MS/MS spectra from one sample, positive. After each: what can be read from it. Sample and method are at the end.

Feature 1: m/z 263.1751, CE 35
strong (>30%): 72.082 [C4H10N+] 231.149 [C14H19N2O+ loss of CH4O]
medium (5-30%): 90.978 172.078 232.153
Result: Ion formula C15H23N2O2+; adduct and structure open. Likely class: Indoles and derivatives. Confidence 0.95.

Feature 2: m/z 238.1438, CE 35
strong (>30%): 86.061 [C4H8NO+] 88.076 [C4H10NO+] 238.147
medium (5-30%): 89.061 105.035 105.071 117.071 149.061 194.099 220.137
Result: Ion formula C13H20NO3+; adduct and structure open. Confidence 0.99.

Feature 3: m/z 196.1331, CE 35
strong (>30%): 89.060 113.964 151.076 [C9H11O2+ loss of C2H7N] 164.083 [C10H12O2+•] 164.086 179.107 [C11H15O2+ loss of NH3]
medium (5-30%): 59.050 73.030 128.021 130.019 131.976 133.088 152.081 180.113
Result: Ion formula C11H18NO2+; adduct and structure open. Likely class: Benzene and substituted derivatives. Confidence 1.00.

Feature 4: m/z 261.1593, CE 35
strong (>30%): 72.082 [C4H10N+]
medium (5-30%): 90.977 160.076 [C10H10NO+]
weak (<5%): 73.085
Result: Ion C15H21N2O2+, likely [M+H]+ of C15H20N2O2; structure open. Likely class: Indoles and derivatives. Confidence 0.95.
Structure candidates for C15H20N2O2 [M+H]+, most likely first: 4-AcO-MET, CCN(C)CCc1c[nH]c2cccc(OC(C)=O)c12, p=31%; something else, p=69%

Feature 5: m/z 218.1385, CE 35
strong (>30%): 72.082 [C4H10N+] 160.076
medium (5-30%): 111.046 155.070 [C8H11O3+ loss of C2H9NO] 173.083
Result: Ion formula C10H20NO4+; adduct and structure open. Confidence 0.99.

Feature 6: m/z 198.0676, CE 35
strong (>30%): 74.097 100.076 [C5H10NO+ loss of C5H3Cl] 125.003 [C6H4ClN+•] 145.089 [C10H11N+•] 180.057 [C10H11ClN+ loss of H2O]
medium (5-30%): 90.978 106.994 128.021 128.952 146.093 158.003 176.016 182.054 198.069 [C10H13ClNO+ precursor]
Result: Ion C10H13ClNO+, likely [M+H]+ of C10H12ClNO; structure open. Confidence 0.92.

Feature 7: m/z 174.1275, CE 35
strong (>30%): 67.056 109.102 [C8H13+ loss of C4H3N] 174.128 [C12H16N+ precursor]
medium (5-30%): 117.071 125.004
Result: Ion formula C12H16N+; adduct and structure open. Confidence 0.91.

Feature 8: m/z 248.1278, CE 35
strong (>30%): 146.060 [C9H8NO+] 176.070 [C10H10NO2+ loss of C4H8O] 194.081 [C10H12NO3+ loss of C4H6]
medium (5-30%): 57.071 [C4H9+] 118.065 [C8H8N+] 147.044 [C9H7O2+] 177.054 [C10H9O3+ loss of C4H9N]
Result: Ion formula C14H18NO3+; adduct and structure open. Confidence 0.98.

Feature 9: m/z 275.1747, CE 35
strong (>30%): 86.097 [C5H12N+] 160.076 [C10H10NO+]
medium (5-30%): 87.101 202.086 [C12H12NO2+ loss of C4H11N] 275.175 [C16H23N2O2+ precursor]
Result: Ion C16H23N2O2+, likely [M+H]+ of C16H22N2O2; structure open. Likely class: Indoles and derivatives. Confidence 0.97.

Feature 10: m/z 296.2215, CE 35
strong (>30%): 114.128 [C7H16N+] 296.222 [C17H30NO3+ precursor]
medium (5-30%): 72.082 [C4H10N+] 115.131 177.091 232.928 250.939
Result: Ion C17H30NO3+, likely [M+H]+ of C17H29NO3; structure open. Likely class: Benzene and substituted derivatives. Confidence 0.95.

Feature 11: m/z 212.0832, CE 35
strong (>30%): 84.960 88.953 159.104 [C11H13N+•] 194.073 [C11H13ClN+ loss of H2O] 212.084 [C11H15ClNO+ precursor]
medium (5-30%): 131.074 [C9H9N+•] 139.031 [C8H8Cl+ loss of C3H7NO] 144.082 [C10H10N+ loss of CH5ClO] 165.035 [C9H8ClN+•] 165.036 166.042 [C9H9ClN+ loss of C2H6O] 166.044 196.070 196.073
Result: Ion C11H15ClNO+, likely [M+H]+ of C11H14ClNO; structure open. Likely class: Organooxygen compounds. Confidence 0.98.

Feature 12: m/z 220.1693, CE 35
strong (>30%): 90.978 131.085 [C10H11+ loss of C4H11NO] 161.096 [C11H13O+ loss of C3H9N] 189.127 [C13H17O+ loss of CH5N] 220.170 [C14H22NO+ precursor]
medium (5-30%): 87.045 157.103 190.134
Result: Ion formula C14H22NO+; adduct and structure open. Confidence 0.96.

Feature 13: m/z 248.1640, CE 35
strong (>30%): 112.113 [C7H14N+] 149.096 [C10H13O+ loss of C5H9NO] 177.091 [C11H13O2+ loss of C4H9N] 248.165 [C15H22NO2+ precursor]
medium (5-30%): 57.071 59.050 [C3H7O+] 84.960 121.065 [C8H9O+] 135.044 [C8H7O2+] 143.999 150.101 175.114 178.095 203.109
Result: Ion C15H22NO2+, likely [M+H]+ of C15H21NO2; structure open. Likely class: Organooxygen compounds. Confidence 1.00.
Structure candidates for C15H21NO2 [M+H]+, most likely first: 1-(4-methoxyphenyl)-2-pyrrolidin-1-ylbutan-1-one, CCC(C(=O)c1ccc(OC)cc1)N1CCCC1, p=46%; something else, p=54%

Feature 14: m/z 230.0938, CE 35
strong (>30%): 184.028 [C9H9ClO2+•] 199.052 [C10H12ClO2+ loss of CH5N] 201.052
medium (5-30%): 164.083 [C7H15ClNO+ loss of C4H2O] 186.025 200.055 230.094 [C11H17ClNO2+ precursor]
weak (<5%): 185.033
Result: Ion C11H17ClNO2+, likely [M+H]+ of C11H16ClNO2; structure open. Likely class: Benzene and substituted derivatives. Confidence 0.95.
Structure candidates for C11H16ClNO2 [M+H]+, most likely first: 2-(4-chloro-2,5-dimethoxyphenyl)-N-methylethanamine, CNCCc1cc(OC)c(Cl)cc1OC (in silico), p=11%; something else, p=89%

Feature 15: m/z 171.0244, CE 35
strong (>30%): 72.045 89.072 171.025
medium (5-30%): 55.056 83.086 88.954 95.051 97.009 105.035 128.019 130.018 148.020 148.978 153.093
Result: No confident match or formula.

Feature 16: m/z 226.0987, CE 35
strong (>30%): 131.073 [C9H9N+•] 166.042 [C9H9ClN+ loss of C3H8O] 168.039 226.099 [C12H17ClNO+ precursor]
medium (5-30%): 90.977 132.077 139.031 [C8H8Cl+ loss of C4H9NO] 167.026 [C9H8ClO+ loss of C3H9N] 167.045 184.052 [C9H11ClNO+ loss of C3H6] 208.089 [C12H15ClN+ loss of H2O]
weak (<5%): 84.961 169.023 184.055
Result: Ion C12H17ClNO+, likely [M+H]+ of C12H16ClNO; structure open. Likely class: Organooxygen compounds. Confidence 0.98.

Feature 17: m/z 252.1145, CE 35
strong (>30%): 59.050 [C3H7O+] 125.015 [C7H6Cl+] 252.115 [C14H19ClNO+ precursor]
medium (5-30%): 70.066 [C4H8N+] 84.961 98.985 101.061 112.112 [C7H14N+] 127.013 138.996 153.049 181.041 [C10H10ClO+ loss of C4H9N] 183.041
weak (<5%): 155.045
Result: Ion C14H19ClNO+, likely [M+H]+ of C14H18ClNO; structure open. Confidence 0.99.
Structure candidates for C14H18ClNO [M+H]+, most likely first: CCC(C(=O)c1ccc(Cl)cc1)N1CCCC1 (in silico), p=12%; 1-(4-chlorophenyl)-2-methyl-2-pyrrolidin-1-ylpropan-1-one, CC(C)(C(=O)c1ccc(Cl)cc1)N1CCCC1, p=5%; something else, p=83%

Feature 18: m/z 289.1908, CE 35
strong (>30%): 86.097 [C5H12N+]
medium (5-30%): 90.977 160.076 [C10H10NO+] 216.102 [C13H14NO2+ loss of C4H11N] 289.191 [C17H25N2O2+ precursor]
Result: Ion C17H25N2O2+, likely [M+H]+ of C17H24N2O2; structure open. Likely class: Indoles and derivatives. Confidence 0.96.
Structure candidates for C17H24N2O2 [M+H]+, most likely first: [3-[2-(diethylamino)ethyl]-1H-indol-4-yl] propanoate, CCC(=O)Oc1cccc2[nH]cc(CCN(CC)CC)c12, p=22%; [3-[2-(diethylamino)ethyl]-1H-indol-5-yl] propanoate, CCC(=O)Oc1ccc2[nH]cc(CCN(CC)CC)c2c1, p=4%; CCC(=O)Oc1cccc2[nH]cc(CCN(C)C(C)C)c12, p=3%; [3-[2-(diethylamino)ethyl]-1H-indol-7-yl] propanoate, CCC(=O)Oc1cccc2c(CCN(CC)CC)c[nH]c12, p=3%; something else, p=68%

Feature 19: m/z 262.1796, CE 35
strong (>30%): 121.065 [C8H9O+] 126.128 [C8H16N+] 191.107 [C12H15O2+ loss of C4H9N] 262.180 [C16H24NO2+ precursor]
medium (5-30%): 84.081 [C5H10N+] 122.068 127.131 135.044 [C8H7O2+] 161.060 163.112 192.110
Result: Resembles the [M+H]+ spectrum of Pyrovalerone (CCCC(C(=O)c1ccc(C)cc1)N1CCCC1, m/z 246.1852); the precursor differs by +O. Ion C16H24NO2+, neutral C16H23NO2. Probably an extra oxygen (hydroxylated or oxidized form); the site is not known. The link is tentative. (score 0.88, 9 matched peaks).

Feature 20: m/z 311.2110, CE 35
strong (>30%): 105.070 [C8H9+] 188.143 [C13H18N+] 311.212 [C20H27N2O+ precursor]
medium (5-30%): 134.098 189.149
Result: Ion formula C20H27N2O+; adduct and structure open. Likely class: Piperidines. Confidence 1.00.

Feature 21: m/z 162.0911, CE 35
strong (>30%): 121.065 [C8H9O+ loss of C2H3N]
medium (5-30%): 91.055 [C7H7+ loss of C3H5NO] 122.068
Result: Ion formula C10H12NO+; adduct and structure open. Confidence 1.00.

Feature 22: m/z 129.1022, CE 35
strong (>30%): 88.076 [C4H10NO+ loss of C2H3N]
weak (<5%): 70.066 [C4H8N+ loss of C2H5NO] 89.080
Result: Ion formula C6H13N2O+; adduct and structure open. Confidence 0.99.

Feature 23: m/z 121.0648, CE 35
strong (>30%): 91.055 [C7H7+ loss of CH2O] 121.065
medium (5-30%): 79.019 [C5H3O+ loss of C3H6] 88.024 95.050 [C6H7O+ loss of C2H2]
weak (<5%): 65.040 78.047 92.058 93.071 105.045 106.042
Result: Ion formula C8H9O+; adduct and structure open. Confidence 1.00.

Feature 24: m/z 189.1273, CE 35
strong (>30%): 121.065 [C8H9O+ loss of C5H8]
medium (5-30%): 81.070 [C6H9+] 122.068 189.127 [C13H17O+ precursor]
Result: Ion formula C13H17O+; adduct and structure open. Likely class: Phenol ethers. Confidence 0.99.

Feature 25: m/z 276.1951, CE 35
strong (>30%): 88.076 [C4H10NO+] 121.065 [C8H9O+] 189.127 [C13H17O+ loss of C4H9NO]
medium (5-30%): 81.070 [C6H9+] 122.068 190.131
Result: Ion C17H26NO2+, likely [M+H]+ of C17H25NO2; structure open. Confidence 0.97.
Structure candidates for C17H25NO2 [M+H]+, most likely first: 3-MeO-PCMo, COc1cccc(C2(N3CCOCC3)CCCCC2)c1, p=44%; 4-[1-(4-methoxyphenyl)cyclohexyl]morpholine, COc1ccc(C2(N3CCOCC3)CCCCC2)cc1, p=3%; something else, p=53%

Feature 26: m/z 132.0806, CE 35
strong (>30%): 89.081 91.055 [C7H7+ loss of C2H3N] 132.081 [C9H10N+ precursor]
medium (5-30%): 88.076 90.978 92.059 109.066 117.059
weak (<5%): 130.161
Result: Ion formula C9H10N+; adduct and structure open. Likely class: Benzene and substituted derivatives. Confidence 0.95.

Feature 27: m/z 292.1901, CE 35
strong (>30%): 114.128 [C7H16N+] 123.044 [C7H7O2+] 190.086 [C11H12NO2+] 232.133 [C14H18NO2+ loss of C3H8O] 274.180 [C17H24NO2+ loss of H2O] 292.191 [C17H26NO3+ precursor]
medium (5-30%): 72.082 [C4H10N+] 145.066 163.078 175.078 189.091 [C12H13O2+] 191.092 233.141 [C14H19NO2+•] 275.183
Result: Ion C17H26NO3+, likely [M+H]+ of C17H25NO3; structure open. Confidence 0.85.

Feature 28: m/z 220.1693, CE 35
strong (>30%): 145.101 [C11H13+ loss of C3H9NO] 220.170 [C14H22NO+ precursor]
medium (5-30%): 88.076 [C4H10NO+] 91.056 105.071 117.070 [C9H9+] 120.081 [C8H10N+] 146.105 178.123 [C11H16NO+ loss of C3H6]
weak (<5%): 87.046 90.978 130.078 143.087 162.130
Result: Ion C14H22NO+, likely [M+H]+ of C14H21NO; structure open. Confidence 0.97.

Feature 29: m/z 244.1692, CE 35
strong (>30%): 173.096 [C12H13O+ loss of C4H9N] 244.170 [C16H22NO+ precursor]
medium (5-30%): 92.117 98.098 100.113 115.041 145.101 [C11H13+ loss of C5H9NO]
Result: Ion formula C16H22NO+; adduct and structure open. Confidence 0.99.

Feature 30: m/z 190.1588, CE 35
strong (>30%): 128.019 131.086 [C10H11+ loss of C3H9N] 159.117 [C12H15+ loss of CH5N]
medium (5-30%): 100.025 110.009 117.070 [C9H9+ loss of C4H11N] 132.089 146.030 160.120 166.981 190.159 [C13H20N+ precursor]
Result: Ion formula C13H20N+; adduct and structure open. Confidence 0.96.
